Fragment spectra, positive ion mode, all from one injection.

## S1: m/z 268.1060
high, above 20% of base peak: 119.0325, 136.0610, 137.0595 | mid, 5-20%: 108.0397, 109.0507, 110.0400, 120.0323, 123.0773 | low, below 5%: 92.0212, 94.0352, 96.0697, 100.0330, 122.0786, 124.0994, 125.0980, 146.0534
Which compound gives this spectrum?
Ion C10H14N5O4+, likely [M+H]+ of C10H13N5O4; structure open. Likely class: Purine nucleosides. Estimated probability 0.96. Eluted at 2.6 min.
Fragment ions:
  119.0325 C4H7O4+
  136.0610 C5H6N5+
Chance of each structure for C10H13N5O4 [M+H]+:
  0.30 Adenosine, Nc1ncnc2c1ncn2C1OC(CO)C(O)C1O
  0.05 Nc1ncnc2c1ncn2C(CO)OC(C=O)CO
  0.05 4-(6-aminopurin-9-yl)-2-(hydroxymethyl)oxolane-3,4-diol, Nc1ncnc2c1ncn2C1(O)COC(CO)C1O
  0.03 2-(hydroxymethyl)-5-(2-imino-1H-purin-9-yl)oxolane-3,4-diol, N=c1nc2c(c[nH]1)ncn2C1OC(CO)C(O)C1O
  0.57 none of these

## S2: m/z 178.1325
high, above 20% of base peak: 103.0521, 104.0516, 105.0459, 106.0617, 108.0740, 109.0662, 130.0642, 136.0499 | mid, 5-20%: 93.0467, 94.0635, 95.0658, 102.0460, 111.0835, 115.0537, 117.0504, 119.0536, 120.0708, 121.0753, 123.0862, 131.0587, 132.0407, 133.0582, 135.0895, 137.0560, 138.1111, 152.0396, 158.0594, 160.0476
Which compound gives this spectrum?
No confident match or formula. Eluted at 4.5 min.

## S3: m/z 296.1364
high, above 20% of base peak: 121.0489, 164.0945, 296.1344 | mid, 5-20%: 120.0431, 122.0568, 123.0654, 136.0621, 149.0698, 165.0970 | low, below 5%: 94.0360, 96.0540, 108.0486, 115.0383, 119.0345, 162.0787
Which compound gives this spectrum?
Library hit: N6,N6-Dimethyladenosine; C12H17N5O4; [M+H]+; CN(C)c1ncnc2c1ncn2C1OC(CO)C(O)C1O. Isomers are not excluded. Eluted at 4.6 min.
Fragment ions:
  96.0540 C4H6N3+
  120.0431 C7H6NO+
  149.0698 C8H9N2O+
  296.1344 C12H18N5O4+ (precursor)

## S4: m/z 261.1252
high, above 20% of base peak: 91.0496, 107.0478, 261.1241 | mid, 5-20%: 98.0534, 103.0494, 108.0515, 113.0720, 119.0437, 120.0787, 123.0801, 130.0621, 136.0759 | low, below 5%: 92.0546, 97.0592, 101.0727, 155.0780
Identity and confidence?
cyclo(tyrosyl-prolyl), O=C1NC(Cc2ccc(O)cc2)C(=O)N2CCCC12 or a close isomer (C14H16N2O3, [M+H]+). Likely class: Carboxylic acids and derivatives. Estimated probability 0.97. Eluted at 5.3 min.
Fragment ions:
  91.0496 C2H7N2O2+
  103.0494 C3H7N2O2+
  107.0478 C7H7O+
  113.0720 C5H9N2O+
  119.0437 C3H7N2O3+
  120.0787 C8H10N+
  123.0801 C8H11O+
  136.0759 C8H10NO+
  261.1241 C14H17N2O3+ (precursor)
Chance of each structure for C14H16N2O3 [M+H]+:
  0.97 cyclo(tyrosyl-prolyl), O=C1NC(Cc2ccc(O)cc2)C(=O)N2CCCC12
  0.03 none of these

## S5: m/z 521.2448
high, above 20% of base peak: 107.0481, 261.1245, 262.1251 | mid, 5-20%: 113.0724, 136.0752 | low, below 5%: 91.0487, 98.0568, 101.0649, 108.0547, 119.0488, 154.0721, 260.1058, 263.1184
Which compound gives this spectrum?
Composition C28H33N4O6+; not identified further. Likely class: Carboxylic acids and derivatives. Estimated probability 0.99. Eluted at 5.4 min.
Fragment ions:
  107.0481 C7H7O+
  136.0752 C8H10NO+

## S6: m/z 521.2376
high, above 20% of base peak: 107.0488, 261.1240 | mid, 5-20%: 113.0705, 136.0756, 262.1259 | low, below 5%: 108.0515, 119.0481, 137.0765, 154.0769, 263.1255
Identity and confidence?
Composition C28H33N4O6+; not identified further. Likely class: Carboxylic acids and derivatives. Estimated probability 1.00. Eluted at 5.4 min.
Fragment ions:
  107.0488 C7H7O+
  113.0705 C5H9N2O+
  119.0481 C8H7O+
  136.0756 C8H10NO+

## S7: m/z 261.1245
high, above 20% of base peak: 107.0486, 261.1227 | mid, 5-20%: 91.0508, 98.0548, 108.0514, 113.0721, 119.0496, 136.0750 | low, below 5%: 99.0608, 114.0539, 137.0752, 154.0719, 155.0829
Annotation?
Formula C14H16N2O3, ion [M+H]+. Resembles cyclo(tyrosyl-prolyl) (C1(O)=NC(Cc2ccc(O)cc2)C(=O)N2CCCC12) but not peak for peak; possibly an isomer. Eluted at 5.7 min.
Fragment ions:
  91.0508 C2H7N2O2+
  107.0486 C7H7O+
  113.0721 C5H9N2O+
  114.0539 C5H8NO2+
  119.0496 C8H7O+
  136.0750 C8H10NO+
  155.0829 C12H11+
  261.1227 C14H17N2O3+ (precursor)

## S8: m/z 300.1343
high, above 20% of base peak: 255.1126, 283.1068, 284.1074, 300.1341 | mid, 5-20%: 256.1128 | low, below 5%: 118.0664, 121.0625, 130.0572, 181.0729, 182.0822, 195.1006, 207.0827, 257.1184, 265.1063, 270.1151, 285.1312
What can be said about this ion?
Ion C16H18N3O3+, likely [M+H]+ of C16H17N3O3; structure open. Estimated probability 0.95. Eluted at 6.2 min.
Fragment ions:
  255.1126 C15H15N2O2+ (loss of CH3NO)
  283.1068 C16H15N2O3+ (loss of NH3)

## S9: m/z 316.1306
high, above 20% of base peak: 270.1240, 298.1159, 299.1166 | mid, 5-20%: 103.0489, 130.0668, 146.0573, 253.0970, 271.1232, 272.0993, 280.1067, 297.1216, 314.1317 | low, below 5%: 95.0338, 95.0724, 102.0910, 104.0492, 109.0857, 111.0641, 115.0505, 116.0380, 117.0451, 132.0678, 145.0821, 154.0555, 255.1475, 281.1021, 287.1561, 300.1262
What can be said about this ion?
Ion C16H18N3O4+, likely [M+H]+ of C16H17N3O4; structure open. Estimated probability 0.91. Eluted at 6.6 min.
Fragment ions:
  103.0489 C3H7N2O2+
  253.0970 C15H13N2O2+ (loss of CH5NO2)
  270.1240 C15H16N3O2+ (loss of CH2O2)
  272.0993 C14H14N3O3+ (loss of C2H4O)
  280.1067 C16H14N3O2+ (loss of 2 H2O)
  298.1159 C16H16N3O3+ (loss of H2O)
Chance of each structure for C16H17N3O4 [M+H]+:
  0.19 Asperochramide D, O=C1NC(CC2(O)C(=O)Nc3ccccc32)C(=O)N2CCCC12
  0.03 O=C1C2CCCN2C(=O)C2(O)CC3(O)c4ccccc4NC3N12 (in silico)
  0.03 O=C1C2C(O)C3(O)c4ccccc4NC3N2C(=O)C2CCCN12 (in silico)
  0.75 none of these

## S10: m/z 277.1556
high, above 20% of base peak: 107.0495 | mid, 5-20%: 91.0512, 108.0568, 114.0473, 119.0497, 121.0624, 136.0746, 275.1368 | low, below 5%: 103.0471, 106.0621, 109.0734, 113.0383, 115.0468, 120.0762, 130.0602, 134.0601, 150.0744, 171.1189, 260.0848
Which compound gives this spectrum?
[M+H]+ of C15H20N2O3. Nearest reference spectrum Cyclo(Tyr-Leu), CC(C)CC1NC(=O)C(Cc2ccc(O)cc2)NC1=O; the fit is partial, so an isomer is as likely. Eluted at 7.7 min.
Fragment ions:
  91.0512 C2H7N2O2+
  107.0495 C7H7O+
  113.0383 C9H5+
  119.0497 C8H7O+
  121.0624 C8H9O+
  136.0746 C8H10NO+

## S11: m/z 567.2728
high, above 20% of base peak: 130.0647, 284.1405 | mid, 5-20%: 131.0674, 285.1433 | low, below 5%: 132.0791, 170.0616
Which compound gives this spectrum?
Composition C32H35N6O4+; not identified further. Likely class: Carboxylic acids and derivatives. Estimated probability 1.00. Eluted at 9.3 min.
Fragment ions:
  130.0647 C9H8N+
  132.0791 C9H10N+

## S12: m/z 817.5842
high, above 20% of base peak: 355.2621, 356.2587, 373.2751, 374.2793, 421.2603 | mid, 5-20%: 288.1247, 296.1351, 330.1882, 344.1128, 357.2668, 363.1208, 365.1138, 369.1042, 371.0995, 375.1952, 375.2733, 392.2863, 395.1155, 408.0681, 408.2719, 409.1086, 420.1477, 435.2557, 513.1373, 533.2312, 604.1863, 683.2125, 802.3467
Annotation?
Composition C48H81O10+; not identified further. Estimated probability 0.93. Eluted at 13.6 min.
Fragment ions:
  355.2621 C24H35O2+
  363.1208 C22H19O5+
  371.0995 C16H19O10+
  373.2751 C24H37O3+
  375.2733 C20H39O6+
  421.2603 C24H37O6+

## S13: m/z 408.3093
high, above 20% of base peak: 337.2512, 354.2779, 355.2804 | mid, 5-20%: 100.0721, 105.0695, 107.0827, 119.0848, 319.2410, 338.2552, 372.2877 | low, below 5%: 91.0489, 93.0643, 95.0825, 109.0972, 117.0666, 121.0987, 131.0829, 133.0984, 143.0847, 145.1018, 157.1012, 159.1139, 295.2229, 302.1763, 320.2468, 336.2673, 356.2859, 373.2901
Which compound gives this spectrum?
Composition C24H42NO4+; not identified further. Estimated probability 1.00. Eluted at 14.4 min.
Fragment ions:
  105.0695 C8H9+
  119.0848 C9H11+
  319.2410 C24H31+ (loss of H11NO4)
  337.2512 C24H33O+ (loss of H9NO3)
  354.2779 C24H36NO+ (loss of 3 H2O)
  372.2877 C24H38NO2+ (loss of 2 H2O)

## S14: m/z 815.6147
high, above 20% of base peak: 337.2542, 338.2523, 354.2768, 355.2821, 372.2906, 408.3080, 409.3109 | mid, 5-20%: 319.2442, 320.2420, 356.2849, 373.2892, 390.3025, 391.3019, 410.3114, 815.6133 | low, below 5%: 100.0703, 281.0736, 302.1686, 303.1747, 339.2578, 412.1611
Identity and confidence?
Composition C48H83N2O8+; not identified further. Estimated probability 0.92. Eluted at 14.4 min.
Fragment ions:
  320.2420 C16H34NO5+
  338.2523 C16H36NO6+
  354.2768 C24H36NO+
  355.2821 C21H39O4+
  372.2906 C24H38NO2+
  408.3080 C24H42NO4+
  815.6133 C48H83N2O8+ (precursor)

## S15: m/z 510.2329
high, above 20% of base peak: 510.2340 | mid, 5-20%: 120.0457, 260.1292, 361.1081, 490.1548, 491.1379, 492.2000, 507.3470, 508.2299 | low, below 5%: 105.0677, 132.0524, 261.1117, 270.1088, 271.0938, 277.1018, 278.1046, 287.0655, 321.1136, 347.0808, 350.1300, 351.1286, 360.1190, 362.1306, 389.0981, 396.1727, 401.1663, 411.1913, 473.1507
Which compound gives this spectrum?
Unknown. Eluted at 14.9 min.

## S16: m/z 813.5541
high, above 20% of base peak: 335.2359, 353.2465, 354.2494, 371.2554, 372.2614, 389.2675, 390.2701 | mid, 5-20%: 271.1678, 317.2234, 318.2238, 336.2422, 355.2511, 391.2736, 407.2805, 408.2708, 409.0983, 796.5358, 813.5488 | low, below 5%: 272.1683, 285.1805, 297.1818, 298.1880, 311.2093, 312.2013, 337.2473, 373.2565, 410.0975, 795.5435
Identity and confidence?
Composition C48H77O10+; not identified further. Likely class: Steroids and steroid derivatives. Estimated probability 1.00. Eluted at 15.0 min.
Fragment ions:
  271.1678 C18H23O2+
  317.2234 C24H29+
  335.2359 C24H31O+
  353.2465 C24H33O2+
  371.2554 C24H35O3+
  373.2565 C20H37O6+
  389.2675 C24H37O4+
  407.2805 C24H39O5+
  795.5435 C48H75O9+ (loss of H2O)
  813.5488 C48H77O10+ (precursor)

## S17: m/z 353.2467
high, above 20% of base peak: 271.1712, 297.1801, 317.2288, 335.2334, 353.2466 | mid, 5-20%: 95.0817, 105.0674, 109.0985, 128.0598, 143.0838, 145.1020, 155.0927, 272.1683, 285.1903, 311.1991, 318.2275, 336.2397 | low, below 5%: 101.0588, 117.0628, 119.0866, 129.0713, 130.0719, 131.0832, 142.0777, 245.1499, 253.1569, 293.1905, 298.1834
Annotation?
Composition C24H33O2+; not identified further. Estimated probability 0.97. Eluted at 15.0 min.
Fragment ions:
  101.0588 C5H9O2+
  119.0866 C9H11+
  131.0832 C10H11+
  143.0838 C11H11+
  145.1020 C11H13+
  245.1499 C16H21O2+
  253.1569 C18H21O+
  271.1712 C18H23O2+ (loss of C6H10)
  293.1905 C21H25O+ (loss of C3H8O)
  297.1801 C20H25O2+ (loss of C4H8)
  311.1991 C21H27O2+ (loss of C3H6)
  335.2334 C24H31O+ (loss of H2O)
  353.2466 C24H33O2+ (precursor)

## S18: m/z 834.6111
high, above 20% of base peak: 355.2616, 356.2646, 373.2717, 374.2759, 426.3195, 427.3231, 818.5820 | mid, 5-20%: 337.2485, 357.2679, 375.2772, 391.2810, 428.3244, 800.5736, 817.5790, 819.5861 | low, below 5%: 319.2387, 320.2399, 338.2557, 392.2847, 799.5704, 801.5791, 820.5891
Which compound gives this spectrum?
Composition C48H84NO10+; not identified further. Likely class: Steroids and steroid derivatives. Estimated probability 0.97. Eluted at 16.5 min.
Fragment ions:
  337.2485 C24H33O+
  355.2616 C24H35O2+
  373.2717 C24H37O3+
  391.2810 C24H39O4+
  426.3195 C24H44NO5+
  817.5790 C48H81O10+ (loss of NH3)
  818.5820 C47H80NO10+ (loss of CH4)

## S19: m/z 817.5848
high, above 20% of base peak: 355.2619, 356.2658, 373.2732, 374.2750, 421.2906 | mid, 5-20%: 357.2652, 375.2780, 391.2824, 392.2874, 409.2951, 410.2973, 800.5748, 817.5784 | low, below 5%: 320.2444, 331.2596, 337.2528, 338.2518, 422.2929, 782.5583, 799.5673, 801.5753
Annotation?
Composition C48H81O10+; not identified further. Likely class: Steroids and steroid derivatives. Estimated probability 1.00. Eluted at 16.5 min.
Fragment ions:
  337.2528 C24H33O+
  355.2619 C24H35O2+
  373.2732 C24H37O3+
  391.2824 C24H39O4+
  409.2951 C24H41O5+
  799.5673 C48H79O9+ (loss of H2O)
  817.5784 C48H81O10+ (precursor)

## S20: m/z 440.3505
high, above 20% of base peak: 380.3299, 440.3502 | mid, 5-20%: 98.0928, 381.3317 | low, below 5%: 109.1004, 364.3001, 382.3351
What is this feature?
Ion C29H46NO2+, likely [M+H]+ of C29H45NO2; structure open. Estimated probability 0.98. Eluted at 16.7 min.
Fragment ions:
  380.3299 C27H42N+ (loss of C2H4O2)
  440.3502 C29H46NO2+ (precursor)
Chance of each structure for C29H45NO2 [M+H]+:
  0.10 CC(=O)OC1CCC2(C)C(=CCC3C2CCC2(C)C3CC3C2C(C)C2CCC(C)CN23)C1
  0.03 CC(=O)OC1CC2C3CC=C4CC=CCC4(C)C3CCC2(C)C1C(C)C1CCC(C)CN1 (in silico)
  0.87 none of these

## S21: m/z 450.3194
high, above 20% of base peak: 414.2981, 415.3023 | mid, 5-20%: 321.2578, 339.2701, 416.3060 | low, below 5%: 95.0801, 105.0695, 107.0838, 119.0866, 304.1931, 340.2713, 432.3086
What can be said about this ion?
Glycoursodeoxycholic acid, CC(CCC(=O)NCC(=O)O)C1CCC2C3C(O)CC4CC(O)CCC4(C)C3CCC12C or a close isomer (C26H43NO5, [M+H]+). Likely class: Steroids and steroid derivatives. Estimated probability 0.97. Eluted at 16.8 min.
Fragment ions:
  107.0838 C8H11+
  321.2578 C24H33+
  339.2701 C24H35O+
  414.2981 C26H40NO3+ (loss of 2 H2O)

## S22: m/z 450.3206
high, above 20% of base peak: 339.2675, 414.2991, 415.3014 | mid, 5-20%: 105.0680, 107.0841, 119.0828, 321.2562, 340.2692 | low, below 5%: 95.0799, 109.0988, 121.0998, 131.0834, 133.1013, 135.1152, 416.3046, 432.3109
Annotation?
Glycoursodeoxycholic acid, CC(CCC(=O)NCC(=O)O)C1CCC2C3C(O)CC4CC(O)CCC4(C)C3CCC12C or a close isomer (C26H43NO5, [M+H]+). Likely class: Steroids and steroid derivatives. Estimated probability 1.00. Eluted at 17.3 min.
Fragment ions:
  105.0680 C8H9+
  107.0841 C8H11+
  321.2562 C24H33+
  339.2675 C24H35O+
  414.2991 C26H40NO3+ (loss of 2 H2O)
Chance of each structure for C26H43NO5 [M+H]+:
  0.30 glycodeoxycholic acid, CC(CCC(=O)NCC(=O)O)C1CCC2C3CCC4CC(O)CCC4(C)C3CC(O)C12C
  0.05 Glycoursodeoxycholic acid, CC(CCC(=O)NCC(=O)O)C1CCC2C3C(O)CC4CC(O)CCC4(C)C3CCC12C
  0.65 none of these

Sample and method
Sample origin: Streptomyces
Acquired on: micrOTOF-Q II
Study design: Marine bacteria isolates were grown in A1 liquid medium and extracted with ethyl acetate for molecular networking. Isolates are annotated with insecticidal and cytotoxic activity and origin.
Run details: insecticidal activity class: C; material: bacterial culture extract; setting: deep sea; method: C18 reverse phase, ESI positive, micrOTOF-Q II; extract: ethyl acetate; medium: A1 liquid medium
Dataset: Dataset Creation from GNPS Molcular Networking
